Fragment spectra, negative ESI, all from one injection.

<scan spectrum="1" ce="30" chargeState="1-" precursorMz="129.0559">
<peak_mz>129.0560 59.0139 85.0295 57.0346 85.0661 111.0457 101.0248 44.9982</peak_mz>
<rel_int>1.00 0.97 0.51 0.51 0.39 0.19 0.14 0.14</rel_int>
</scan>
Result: Ion formula C6H9O3-; adduct and structure open. Observed at 33 s.
Peaks: 44.9982 CHO2- (loss of C5H8O); 57.0346 C3H5O- (loss of C3H4O2); 59.0139 C2H3O2- (loss of C4H6O); 85.0295 C4H5O2- (loss of C2H4O); 85.0661 C5H9O- (loss of CO2); 101.0248 C4H5O3- (loss of C2H4); 111.0457 C6H7O2- (loss of H2O); 129.0560 C6H9O3- (precursor)

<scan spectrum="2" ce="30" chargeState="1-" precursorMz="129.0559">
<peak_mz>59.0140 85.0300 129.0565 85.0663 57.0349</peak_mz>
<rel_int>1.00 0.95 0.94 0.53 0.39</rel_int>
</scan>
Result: Ion formula C6H9O3-; adduct and structure open. Observed at 42 s.
Peaks: 57.0349 C3H5O- (loss of C3H4O2); 59.0140 C2H3O2- (loss of C4H6O); 85.0300 C4H5O2- (loss of C2H4O); 85.0663 C5H9O- (loss of CO2); 129.0565 C6H9O3- (precursor)

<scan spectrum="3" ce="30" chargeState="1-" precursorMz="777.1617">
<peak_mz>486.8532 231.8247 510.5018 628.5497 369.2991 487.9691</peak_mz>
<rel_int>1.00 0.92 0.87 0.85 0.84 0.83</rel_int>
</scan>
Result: Not annotated. Observed at 49 s.

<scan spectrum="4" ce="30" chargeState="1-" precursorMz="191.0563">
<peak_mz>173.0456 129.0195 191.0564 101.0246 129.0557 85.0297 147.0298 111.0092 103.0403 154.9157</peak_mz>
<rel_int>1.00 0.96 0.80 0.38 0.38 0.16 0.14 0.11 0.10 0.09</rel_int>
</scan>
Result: Ion formula C7H11O6-; adduct and structure open. Observed at 44 s.
Peaks: 85.0297 C4H5O2-; 101.0246 C4H5O3- (loss of C3H6O3); 103.0403 C4H7O3- (loss of C3H4O3); 111.0092 C5H3O3- (loss of C2H8O3); 129.0195 C5H5O4- (loss of C2H6O2); 129.0557 C6H9O3- (loss of CH2O3); 147.0298 C5H7O5- (loss of C2H4O); 173.0456 C7H9O5- (loss of H2O); 191.0564 C7H11O6- (precursor)

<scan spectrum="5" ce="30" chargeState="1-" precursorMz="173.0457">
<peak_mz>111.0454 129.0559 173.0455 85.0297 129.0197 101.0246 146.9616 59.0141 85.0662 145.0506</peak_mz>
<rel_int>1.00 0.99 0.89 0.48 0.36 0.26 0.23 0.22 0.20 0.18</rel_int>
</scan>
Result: Ion formula C7H9O5-; adduct and structure open. Observed at 41 s.
Peaks: 59.0141 C2H3O2-; 85.0297 C4H5O2- (loss of C3H4O3); 85.0662 C5H9O- (loss of C2O4); 101.0246 C4H5O3- (loss of C3H4O2); 111.0454 C6H7O2- (loss of CH2O3); 129.0197 C5H5O4- (loss of C2H4O); 129.0559 C6H9O3- (loss of CO2); 145.0506 C6H9O4- (loss of CO); 173.0455 C7H9O5- (precursor)

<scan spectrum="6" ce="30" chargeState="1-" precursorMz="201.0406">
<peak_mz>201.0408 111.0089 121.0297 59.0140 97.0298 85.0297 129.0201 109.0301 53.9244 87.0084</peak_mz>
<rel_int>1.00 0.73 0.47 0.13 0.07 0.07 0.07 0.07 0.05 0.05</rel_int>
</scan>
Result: Ion formula C8H9O6-; adduct and structure open. Observed at 76 s.
Peaks: 59.0140 C2H3O2-; 85.0297 C4H5O2-; 87.0084 C3H3O3-; 97.0298 C5H5O2-; 109.0301 C6H5O2- (loss of C2H4O4); 111.0089 C5H3O3- (loss of C3H6O3); 121.0297 C7H5O2- (loss of CH4O4); 129.0201 C5H5O4- (loss of C3H4O2); 201.0408 C8H9O6- (precursor)

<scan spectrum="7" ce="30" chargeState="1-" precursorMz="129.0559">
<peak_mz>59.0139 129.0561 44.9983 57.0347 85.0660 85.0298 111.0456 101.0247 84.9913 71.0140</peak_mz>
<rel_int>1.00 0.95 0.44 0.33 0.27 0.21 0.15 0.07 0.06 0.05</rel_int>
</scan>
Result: Ion formula C6H9O3-; adduct and structure open. Observed at 69 s.
Peaks: 44.9983 CHO2- (loss of C5H8O); 57.0347 C3H5O- (loss of C3H4O2); 59.0139 C2H3O2- (loss of C4H6O); 71.0140 C3H3O2- (loss of C3H6O); 85.0298 C4H5O2- (loss of C2H4O); 85.0660 C5H9O- (loss of CO2); 101.0247 C4H5O3- (loss of C2H4); 111.0456 C6H7O2- (loss of H2O); 129.0561 C6H9O3- (precursor)

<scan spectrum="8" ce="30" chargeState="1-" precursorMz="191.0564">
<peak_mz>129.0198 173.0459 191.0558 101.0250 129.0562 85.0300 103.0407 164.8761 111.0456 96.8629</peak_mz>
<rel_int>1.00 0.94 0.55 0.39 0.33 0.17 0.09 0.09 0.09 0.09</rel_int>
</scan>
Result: Ion formula C7H11O6-; adduct and structure open. Observed at 35 s.
Peaks: 85.0300 C4H5O2-; 101.0250 C4H5O3- (loss of C3H6O3); 103.0407 C4H7O3- (loss of C3H4O3); 111.0456 C6H7O2- (loss of CH4O4); 129.0198 C5H5O4- (loss of C2H6O2); 129.0562 C6H9O3- (loss of CH2O3); 173.0459 C7H9O5- (loss of H2O); 191.0558 C7H11O6- (precursor)

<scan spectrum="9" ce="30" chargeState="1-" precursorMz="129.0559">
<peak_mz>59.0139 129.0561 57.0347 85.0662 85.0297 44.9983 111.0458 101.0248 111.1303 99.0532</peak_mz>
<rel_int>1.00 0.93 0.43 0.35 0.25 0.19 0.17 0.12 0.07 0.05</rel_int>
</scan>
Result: Ion formula C6H9O3-; adduct and structure open. Observed at 81 s.
Peaks: 44.9983 CHO2- (loss of C5H8O); 57.0347 C3H5O- (loss of C3H4O2); 59.0139 C2H3O2- (loss of C4H6O); 85.0297 C4H5O2- (loss of C2H4O); 85.0662 C5H9O- (loss of CO2); 101.0248 C4H5O3- (loss of C2H4); 111.0458 C6H7O2- (loss of H2O); 129.0561 C6H9O3- (precursor)

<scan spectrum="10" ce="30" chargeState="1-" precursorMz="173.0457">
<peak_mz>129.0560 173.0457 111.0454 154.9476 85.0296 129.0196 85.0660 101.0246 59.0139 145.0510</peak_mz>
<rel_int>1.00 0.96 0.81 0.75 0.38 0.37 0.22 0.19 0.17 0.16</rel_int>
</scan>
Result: Likely formula C7H10O5 ([M-H]-, ion C7H9O5-). Observed at 76 s.
Chance of each structure for C7H10O5 [M-H]-: 0.30 2-Oxoheptanedioic acid, O=C(O)CCCCC(=O)C(=O)O; 0.05 C=C(C(=O)O)C(O)CCC(=O)O (in silico); 0.04 2-(2-oxoethyl)pentanedioic acid, O=CCC(CCC(=O)O)C(=O)O; 0.03 O=C(O)CCC1OC(=O)CC1O (in silico); 0.58 not listed
Peaks: 59.0139 C2H3O2-; 85.0296 C4H5O2- (loss of C3H4O3); 85.0660 C5H9O- (loss of C2O4); 101.0246 C4H5O3- (loss of C3H4O2); 111.0454 C6H7O2- (loss of CH2O3); 129.0196 C5H5O4- (loss of C2H4O); 129.0560 C6H9O3- (loss of CO2); 145.0510 C6H9O4- (loss of CO); 173.0457 C7H9O5- (precursor)

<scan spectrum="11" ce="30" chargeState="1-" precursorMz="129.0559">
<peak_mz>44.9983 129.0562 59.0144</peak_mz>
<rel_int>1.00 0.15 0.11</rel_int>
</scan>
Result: Ion formula C6H9O3-; adduct and structure open. Observed at 60 s.
Peaks: 44.9983 CHO2- (loss of C5H8O); 59.0144 C2H3O2- (loss of C4H6O); 129.0562 C6H9O3- (precursor)

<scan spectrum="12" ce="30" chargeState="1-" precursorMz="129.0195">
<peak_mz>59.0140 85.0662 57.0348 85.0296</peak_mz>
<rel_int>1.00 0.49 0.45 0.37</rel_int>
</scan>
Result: Likely formula C5H6O4 ([M-H]-, ion C5H5O4-). Observed at 31 s.
Chance of each structure for C5H6O4 [M-H]-: 0.19 Itaconic acid, C=C(CC(=O)O)C(=O)O; 0.09 Acetylpyruvic acid, CC(=O)CC(=O)C(=O)O; 0.04 3-hydroxy-3-methyloxolane-2,5-dione, CC1(O)CC(=O)OC1=O; 0.04 O=C1CCC(C(=O)O)O1; 0.64 not listed
Peaks: 57.0348 C3H5O- (loss of C2O3); 59.0140 C2H3O2- (loss of C3H2O2); 85.0296 C4H5O2- (loss of CO2)

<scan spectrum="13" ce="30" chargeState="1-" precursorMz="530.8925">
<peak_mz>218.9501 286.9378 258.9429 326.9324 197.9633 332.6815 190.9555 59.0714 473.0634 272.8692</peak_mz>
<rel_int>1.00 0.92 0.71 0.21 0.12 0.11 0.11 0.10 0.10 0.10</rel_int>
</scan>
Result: Unknown. Observed at 53 s.

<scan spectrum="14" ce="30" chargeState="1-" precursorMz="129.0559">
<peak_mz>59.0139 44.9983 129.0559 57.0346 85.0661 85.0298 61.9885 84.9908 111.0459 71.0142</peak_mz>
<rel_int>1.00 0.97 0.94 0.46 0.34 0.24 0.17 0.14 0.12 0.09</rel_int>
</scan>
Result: Ion formula C6H9O3-; adduct and structure open. Observed at 64 s.
Peaks: 44.9983 CHO2- (loss of C5H8O); 57.0346 C3H5O- (loss of C3H4O2); 59.0139 C2H3O2- (loss of C4H6O); 71.0142 C3H3O2- (loss of C3H6O); 85.0298 C4H5O2- (loss of C2H4O); 85.0661 C5H9O- (loss of CO2); 111.0459 C6H7O2- (loss of H2O); 129.0559 C6H9O3- (precursor)

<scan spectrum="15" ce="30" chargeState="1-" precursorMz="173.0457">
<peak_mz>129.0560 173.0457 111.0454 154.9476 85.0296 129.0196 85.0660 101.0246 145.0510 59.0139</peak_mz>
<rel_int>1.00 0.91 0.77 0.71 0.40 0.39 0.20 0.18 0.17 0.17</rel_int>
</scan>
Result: Likely formula C7H10O5 ([M-H]-, ion C7H9O5-). Observed at 80 s.
Chance of each structure for C7H10O5 [M-H]-: 0.30 2-Oxoheptanedioic acid, O=C(O)CCCCC(=O)C(=O)O; 0.05 C=C(C(=O)O)C(O)CCC(=O)O (in silico); 0.04 2-(2-oxoethyl)pentanedioic acid, O=CCC(CCC(=O)O)C(=O)O; 0.03 O=C(O)CCC1OC(=O)CC1O (in silico); 0.58 not listed
Peaks: 59.0139 C2H3O2-; 85.0296 C4H5O2- (loss of C3H4O3); 85.0660 C5H9O- (loss of C2O4); 101.0246 C4H5O3- (loss of C3H4O2); 111.0454 C6H7O2- (loss of CH2O3); 129.0196 C5H5O4- (loss of C2H4O); 129.0560 C6H9O3- (loss of CO2); 145.0510 C6H9O4- (loss of CO); 173.0457 C7H9O5- (precursor)

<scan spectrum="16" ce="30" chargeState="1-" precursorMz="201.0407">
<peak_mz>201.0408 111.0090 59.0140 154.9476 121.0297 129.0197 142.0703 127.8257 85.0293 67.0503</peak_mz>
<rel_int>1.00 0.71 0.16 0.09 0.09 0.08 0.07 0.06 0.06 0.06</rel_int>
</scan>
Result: Ion formula C8H9O6-; adduct and structure open. Observed at 63 s.
Peaks: 59.0140 C2H3O2-; 85.0293 C4H5O2-; 111.0090 C5H3O3- (loss of C3H6O3); 121.0297 C7H5O2- (loss of CH4O4); 129.0197 C5H5O4- (loss of C3H4O2); 201.0408 C8H9O6- (precursor)

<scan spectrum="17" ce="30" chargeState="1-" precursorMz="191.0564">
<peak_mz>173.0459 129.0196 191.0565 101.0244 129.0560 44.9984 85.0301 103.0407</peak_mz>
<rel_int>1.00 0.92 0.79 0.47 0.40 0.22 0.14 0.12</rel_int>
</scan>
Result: Ion formula C7H11O6-; adduct and structure open. Observed at 66 s.
Peaks: 44.9984 CHO2-; 85.0301 C4H5O2-; 101.0244 C4H5O3- (loss of C3H6O3); 103.0407 C4H7O3- (loss of C3H4O3); 129.0196 C5H5O4- (loss of C2H6O2); 129.0560 C6H9O3- (loss of CH2O3); 173.0459 C7H9O5- (loss of H2O); 191.0565 C7H11O6- (precursor)

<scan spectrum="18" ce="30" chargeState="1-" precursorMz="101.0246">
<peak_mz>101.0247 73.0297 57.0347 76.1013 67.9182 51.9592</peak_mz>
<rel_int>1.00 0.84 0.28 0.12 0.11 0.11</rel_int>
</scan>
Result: Ion formula C4H5O3-; adduct and structure open. Observed at 82 s.
Peaks: 57.0347 C3H5O- (loss of CO2); 73.0297 C3H5O2- (loss of CO); 101.0247 C4H5O3- (precursor)

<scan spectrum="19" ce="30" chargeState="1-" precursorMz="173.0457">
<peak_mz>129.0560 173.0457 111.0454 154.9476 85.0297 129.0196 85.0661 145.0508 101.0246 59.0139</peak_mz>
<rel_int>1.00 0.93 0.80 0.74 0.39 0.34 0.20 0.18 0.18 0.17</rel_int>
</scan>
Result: Likely formula C7H10O5 ([M-H]-, ion C7H9O5-). Observed at 72 s.
Chance of each structure for C7H10O5 [M-H]-: 0.30 2-Oxoheptanedioic acid, O=C(O)CCCCC(=O)C(=O)O; 0.05 C=C(C(=O)O)C(O)CCC(=O)O (in silico); 0.04 2-(2-oxoethyl)pentanedioic acid, O=CCC(CCC(=O)O)C(=O)O; 0.03 O=C(O)CCC1OC(=O)CC1O (in silico); 0.58 not listed
Peaks: 59.0139 C2H3O2-; 85.0297 C4H5O2- (loss of C3H4O3); 85.0661 C5H9O- (loss of C2O4); 101.0246 C4H5O3- (loss of C3H4O2); 111.0454 C6H7O2- (loss of CH2O3); 129.0196 C5H5O4- (loss of C2H4O); 129.0560 C6H9O3- (loss of CO2); 145.0508 C6H9O4- (loss of CO); 173.0457 C7H9O5- (precursor)

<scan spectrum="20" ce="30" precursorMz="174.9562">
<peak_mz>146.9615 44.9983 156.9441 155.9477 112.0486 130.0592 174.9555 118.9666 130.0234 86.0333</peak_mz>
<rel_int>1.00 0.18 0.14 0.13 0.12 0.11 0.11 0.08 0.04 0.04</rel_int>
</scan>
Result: Not annotated. Observed at 83 s.

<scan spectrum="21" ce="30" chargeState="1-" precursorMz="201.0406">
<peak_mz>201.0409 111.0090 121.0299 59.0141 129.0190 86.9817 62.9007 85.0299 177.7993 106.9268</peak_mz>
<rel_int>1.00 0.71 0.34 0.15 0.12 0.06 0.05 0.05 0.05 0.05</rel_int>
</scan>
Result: Ion formula C8H9O6-; adduct and structure open. Observed at 80 s.
Peaks: 59.0141 C2H3O2-; 85.0299 C4H5O2-; 111.0090 C5H3O3- (loss of C3H6O3); 121.0299 C7H5O2- (loss of CH4O4); 129.0190 C5H5O4- (loss of C3H4O2); 201.0409 C8H9O6- (precursor)

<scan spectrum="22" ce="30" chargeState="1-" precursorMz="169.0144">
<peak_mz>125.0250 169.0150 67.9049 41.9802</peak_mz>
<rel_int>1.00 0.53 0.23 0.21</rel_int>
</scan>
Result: Ion formula C7H5O5-; adduct and structure open. Observed at 67 s.
Peaks: 125.0250 C6H5O3- (loss of CO2); 169.0150 C7H5O5- (precursor)

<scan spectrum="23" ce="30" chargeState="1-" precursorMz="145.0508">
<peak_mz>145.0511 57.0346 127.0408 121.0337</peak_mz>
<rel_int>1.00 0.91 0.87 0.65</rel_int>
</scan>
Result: Ion formula C6H9O4-; adduct and structure open. Observed at 79 s.
Peaks: 57.0346 C3H5O- (loss of C3H4O3); 127.0408 C6H7O3- (loss of H2O); 145.0511 C6H9O4- (precursor)

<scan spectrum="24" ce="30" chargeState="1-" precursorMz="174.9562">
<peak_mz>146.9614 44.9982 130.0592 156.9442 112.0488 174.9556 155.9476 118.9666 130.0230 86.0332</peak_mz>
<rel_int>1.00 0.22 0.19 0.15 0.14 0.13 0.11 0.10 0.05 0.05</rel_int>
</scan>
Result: Ion formula CH3O8S-; adduct and structure open. May be an in-source fragment. Observed at 70 s.
Peaks: 44.9982 CHO2-; 146.9614 H3O7S- (loss of CO); 174.9556 CH3O8S- (precursor)

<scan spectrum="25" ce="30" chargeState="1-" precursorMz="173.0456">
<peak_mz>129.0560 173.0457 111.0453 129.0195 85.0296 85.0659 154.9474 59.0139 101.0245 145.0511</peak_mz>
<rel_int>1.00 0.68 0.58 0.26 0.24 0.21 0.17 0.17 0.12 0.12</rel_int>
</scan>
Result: Ion formula C7H9O5-; adduct and structure open. Observed at 50 s.
Peaks: 59.0139 C2H3O2-; 85.0296 C4H5O2- (loss of C3H4O3); 85.0659 C5H9O- (loss of C2O4); 101.0245 C4H5O3- (loss of C3H4O2); 111.0453 C6H7O2- (loss of CH2O3); 129.0195 C5H5O4- (loss of C2H4O); 129.0560 C6H9O3- (loss of CO2); 145.0511 C6H9O4- (loss of CO); 173.0457 C7H9O5- (precursor)

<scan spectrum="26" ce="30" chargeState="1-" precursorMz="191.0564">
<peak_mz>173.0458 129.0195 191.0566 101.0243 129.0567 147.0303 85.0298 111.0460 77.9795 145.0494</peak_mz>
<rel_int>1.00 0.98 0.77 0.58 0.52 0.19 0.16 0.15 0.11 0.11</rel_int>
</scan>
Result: Ion formula C7H11O6-; adduct and structure open. Observed at 31 s.
Peaks: 85.0298 C4H5O2-; 101.0243 C4H5O3- (loss of C3H6O3); 111.0460 C6H7O2- (loss of CH4O4); 129.0195 C5H5O4- (loss of C2H6O2); 129.0567 C6H9O3- (loss of CH2O3); 147.0303 C5H7O5- (loss of C2H4O); 173.0458 C7H9O5- (loss of H2O); 191.0566 C7H11O6- (precursor)

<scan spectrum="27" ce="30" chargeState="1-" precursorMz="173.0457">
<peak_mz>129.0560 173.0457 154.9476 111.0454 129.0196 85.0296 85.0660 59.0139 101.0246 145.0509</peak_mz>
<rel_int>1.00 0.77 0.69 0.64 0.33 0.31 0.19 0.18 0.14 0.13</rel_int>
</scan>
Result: Likely formula C7H10O5 ([M-H]-, ion C7H9O5-). Observed at 64 s.
Chance of each structure for C7H10O5 [M-H]-: 0.30 2-Oxoheptanedioic acid, O=C(O)CCCCC(=O)C(=O)O; 0.05 C=C(C(=O)O)C(O)CCC(=O)O (in silico); 0.04 2-(2-oxoethyl)pentanedioic acid, O=CCC(CCC(=O)O)C(=O)O; 0.03 O=C(O)CCC1OC(=O)CC1O (in silico); 0.58 not listed
Peaks: 59.0139 C2H3O2-; 85.0296 C4H5O2- (loss of C3H4O3); 85.0660 C5H9O- (loss of C2O4); 101.0246 C4H5O3- (loss of C3H4O2); 111.0454 C6H7O2- (loss of CH2O3); 129.0196 C5H5O4- (loss of C2H4O); 129.0560 C6H9O3- (loss of CO2); 145.0509 C6H9O4- (loss of CO); 173.0457 C7H9O5- (precursor)

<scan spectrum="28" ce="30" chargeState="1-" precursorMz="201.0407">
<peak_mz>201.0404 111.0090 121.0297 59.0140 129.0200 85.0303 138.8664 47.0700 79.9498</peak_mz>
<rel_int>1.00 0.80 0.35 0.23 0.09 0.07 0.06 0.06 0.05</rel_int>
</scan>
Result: Ion formula C8H9O6-; adduct and structure open. Observed at 71 s.
Chance of each structure for C8H10O6 [M-H]-: 0.17 3-ethoxycarbonylpent-2-enedioic acid, CCOC(=O)C(=CC(=O)O)CC(=O)O; 0.83 not listed
Peaks: 59.0140 C2H3O2-; 85.0303 C4H5O2-; 111.0090 C5H3O3- (loss of C3H6O3); 121.0297 C7H5O2- (loss of CH4O4); 129.0200 C5H5O4- (loss of C3H4O2); 201.0404 C8H9O6- (precursor)

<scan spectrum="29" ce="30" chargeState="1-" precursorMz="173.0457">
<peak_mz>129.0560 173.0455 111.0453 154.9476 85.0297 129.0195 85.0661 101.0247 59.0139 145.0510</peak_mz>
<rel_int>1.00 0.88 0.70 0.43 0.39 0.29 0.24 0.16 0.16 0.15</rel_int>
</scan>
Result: Ion formula C7H9O5-; adduct and structure open. Observed at 46 s.
Peaks: 59.0139 C2H3O2-; 85.0297 C4H5O2- (loss of C3H4O3); 85.0661 C5H9O- (loss of C2O4); 101.0247 C4H5O3- (loss of C3H4O2); 111.0453 C6H7O2- (loss of CH2O3); 129.0195 C5H5O4- (loss of C2H4O); 129.0560 C6H9O3- (loss of CO2); 145.0510 C6H9O4- (loss of CO); 173.0455 C7H9O5- (precursor)

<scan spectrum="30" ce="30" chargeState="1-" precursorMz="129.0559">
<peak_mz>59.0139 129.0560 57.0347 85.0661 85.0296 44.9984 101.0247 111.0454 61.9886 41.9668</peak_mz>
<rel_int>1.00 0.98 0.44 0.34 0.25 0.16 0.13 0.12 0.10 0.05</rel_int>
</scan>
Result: Ion formula C6H9O3-; adduct and structure open. Observed at 77 s.
Peaks: 44.9984 CHO2- (loss of C5H8O); 57.0347 C3H5O- (loss of C3H4O2); 59.0139 C2H3O2- (loss of C4H6O); 85.0296 C4H5O2- (loss of C2H4O); 85.0661 C5H9O- (loss of CO2); 101.0247 C4H5O3- (loss of C2H4); 111.0454 C6H7O2- (loss of H2O); 129.0560 C6H9O3- (precursor)

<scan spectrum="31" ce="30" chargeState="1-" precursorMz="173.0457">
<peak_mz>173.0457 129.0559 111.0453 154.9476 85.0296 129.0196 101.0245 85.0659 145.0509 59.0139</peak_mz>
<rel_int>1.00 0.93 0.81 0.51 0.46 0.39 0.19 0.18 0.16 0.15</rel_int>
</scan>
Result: Likely formula C7H10O5 ([M-H]-, ion C7H9O5-). Observed at 39 s.
Chance of each structure for C7H10O5 [M-H]-: 0.30 2-Oxoheptanedioic acid, O=C(O)CCCCC(=O)C(=O)O; 0.05 C=C(C(=O)O)C(O)CCC(=O)O (in silico); 0.04 2-(2-oxoethyl)pentanedioic acid, O=CCC(CCC(=O)O)C(=O)O; 0.03 O=C(O)CCC1OC(=O)CC1O (in silico); 0.58 not listed
Peaks: 59.0139 C2H3O2-; 85.0296 C4H5O2- (loss of C3H4O3); 85.0659 C5H9O- (loss of C2O4); 101.0245 C4H5O3- (loss of C3H4O2); 111.0453 C6H7O2- (loss of CH2O3); 129.0196 C5H5O4- (loss of C2H4O); 129.0559 C6H9O3- (loss of CO2); 145.0509 C6H9O4- (loss of CO); 173.0457 C7H9O5- (precursor)

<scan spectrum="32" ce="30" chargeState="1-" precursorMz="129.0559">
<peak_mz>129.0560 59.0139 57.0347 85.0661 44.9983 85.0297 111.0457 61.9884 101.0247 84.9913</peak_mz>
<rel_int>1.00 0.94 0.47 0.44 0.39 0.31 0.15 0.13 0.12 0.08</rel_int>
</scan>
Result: Ion formula C6H9O3-; adduct and structure open. Observed at 73 s.
Peaks: 44.9983 CHO2- (loss of C5H8O); 57.0347 C3H5O- (loss of C3H4O2); 59.0139 C2H3O2- (loss of C4H6O); 85.0297 C4H5O2- (loss of C2H4O); 85.0661 C5H9O- (loss of CO2); 101.0247 C4H5O3- (loss of C2H4); 111.0457 C6H7O2- (loss of H2O); 129.0560 C6H9O3- (precursor)

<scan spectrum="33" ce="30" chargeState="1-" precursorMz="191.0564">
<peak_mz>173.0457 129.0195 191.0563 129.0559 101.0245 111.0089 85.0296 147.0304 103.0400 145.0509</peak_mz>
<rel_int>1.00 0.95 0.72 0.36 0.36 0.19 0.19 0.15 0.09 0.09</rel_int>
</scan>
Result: Ion formula C7H11O6-; adduct and structure open. Observed at 39 s.
Peaks: 85.0296 C4H5O2-; 101.0245 C4H5O3- (loss of C3H6O3); 103.0400 C4H7O3- (loss of C3H4O3); 111.0089 C5H3O3- (loss of C2H8O3); 129.0195 C5H5O4- (loss of C2H6O2); 129.0559 C6H9O3- (loss of CH2O3); 145.0509 C6H9O4- (loss of CH2O2); 147.0304 C5H7O5- (loss of C2H4O); 173.0457 C7H9O5- (loss of H2O); 191.0563 C7H11O6- (precursor)

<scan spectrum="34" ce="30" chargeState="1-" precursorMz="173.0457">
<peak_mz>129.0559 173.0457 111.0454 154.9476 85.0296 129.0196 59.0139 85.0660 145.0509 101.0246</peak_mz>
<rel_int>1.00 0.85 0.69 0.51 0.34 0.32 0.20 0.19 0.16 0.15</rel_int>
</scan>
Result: Likely formula C7H10O5 ([M-H]-, ion C7H9O5-). Observed at 68 s.
Chance of each structure for C7H10O5 [M-H]-: 0.30 2-Oxoheptanedioic acid, O=C(O)CCCCC(=O)C(=O)O; 0.05 C=C(C(=O)O)C(O)CCC(=O)O (in silico); 0.04 2-(2-oxoethyl)pentanedioic acid, O=CCC(CCC(=O)O)C(=O)O; 0.03 O=C(O)CCC1OC(=O)CC1O (in silico); 0.58 not listed
Peaks: 59.0139 C2H3O2-; 85.0296 C4H5O2- (loss of C3H4O3); 85.0660 C5H9O- (loss of C2O4); 101.0246 C4H5O3- (loss of C3H4O2); 111.0454 C6H7O2- (loss of CH2O3); 129.0196 C5H5O4- (loss of C2H4O); 129.0559 C6H9O3- (loss of CO2); 145.0509 C6H9O4- (loss of CO); 173.0457 C7H9O5- (precursor)

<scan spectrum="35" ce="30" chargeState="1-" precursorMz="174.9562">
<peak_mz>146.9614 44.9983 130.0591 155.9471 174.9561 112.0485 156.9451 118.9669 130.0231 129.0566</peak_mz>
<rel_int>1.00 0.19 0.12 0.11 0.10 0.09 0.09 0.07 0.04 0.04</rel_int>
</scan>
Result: Ion formula CH3O8S-; adduct and structure open. May be an in-source fragment. Observed at 65 s.
Peaks: 44.9983 CHO2-; 146.9614 H3O7S- (loss of CO); 156.9451 CHO7S- (loss of H2O); 174.9561 CH3O8S- (precursor)

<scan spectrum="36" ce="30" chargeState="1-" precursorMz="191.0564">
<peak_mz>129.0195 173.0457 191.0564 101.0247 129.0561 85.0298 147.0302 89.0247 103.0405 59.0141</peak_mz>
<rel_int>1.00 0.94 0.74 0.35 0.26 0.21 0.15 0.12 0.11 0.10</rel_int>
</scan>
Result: Ion formula C7H11O6-; adduct and structure open. Observed at 70 s.
Peaks: 59.0141 C2H3O2-; 85.0298 C4H5O2-; 89.0247 C3H5O3-; 101.0247 C4H5O3- (loss of C3H6O3); 103.0405 C4H7O3- (loss of C3H4O3); 129.0195 C5H5O4- (loss of C2H6O2); 129.0561 C6H9O3- (loss of CH2O3); 147.0302 C5H7O5- (loss of C2H4O); 173.0457 C7H9O5- (loss of H2O); 191.0564 C7H11O6- (precursor)

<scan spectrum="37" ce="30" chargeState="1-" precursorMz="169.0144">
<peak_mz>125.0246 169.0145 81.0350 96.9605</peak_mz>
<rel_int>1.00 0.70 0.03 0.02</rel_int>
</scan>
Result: Ion formula C7H5O5-; adduct and structure open. Observed at 38 s.
Peaks: 125.0246 C6H5O3- (loss of CO2); 169.0145 C7H5O5- (precursor)

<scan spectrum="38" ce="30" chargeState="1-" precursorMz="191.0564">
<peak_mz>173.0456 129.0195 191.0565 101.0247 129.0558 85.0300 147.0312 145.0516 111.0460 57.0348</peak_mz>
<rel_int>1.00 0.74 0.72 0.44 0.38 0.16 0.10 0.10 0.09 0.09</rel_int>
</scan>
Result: Ion formula C7H11O6-; adduct and structure open. Observed at 74 s.
Peaks: 57.0348 C3H5O-; 85.0300 C4H5O2-; 101.0247 C4H5O3- (loss of C3H6O3); 111.0460 C6H7O2- (loss of CH4O4); 129.0195 C5H5O4- (loss of C2H6O2); 129.0558 C6H9O3- (loss of CH2O3); 145.0516 C6H9O4- (loss of CH2O2); 147.0312 C5H7O5- (loss of C2H4O); 173.0456 C7H9O5- (loss of H2O); 191.0565 C7H11O6- (precursor)

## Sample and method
Mass spectrometer: Thermo Orbitrap Exploris 120
Study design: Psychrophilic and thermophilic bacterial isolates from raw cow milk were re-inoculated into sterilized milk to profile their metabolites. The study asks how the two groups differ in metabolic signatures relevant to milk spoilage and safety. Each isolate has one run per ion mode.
Strain: isolate B61
Treatment: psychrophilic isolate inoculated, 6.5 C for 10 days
Material: sterilized milk culture
Method: negative ion mode
Group: psychrophile
Project: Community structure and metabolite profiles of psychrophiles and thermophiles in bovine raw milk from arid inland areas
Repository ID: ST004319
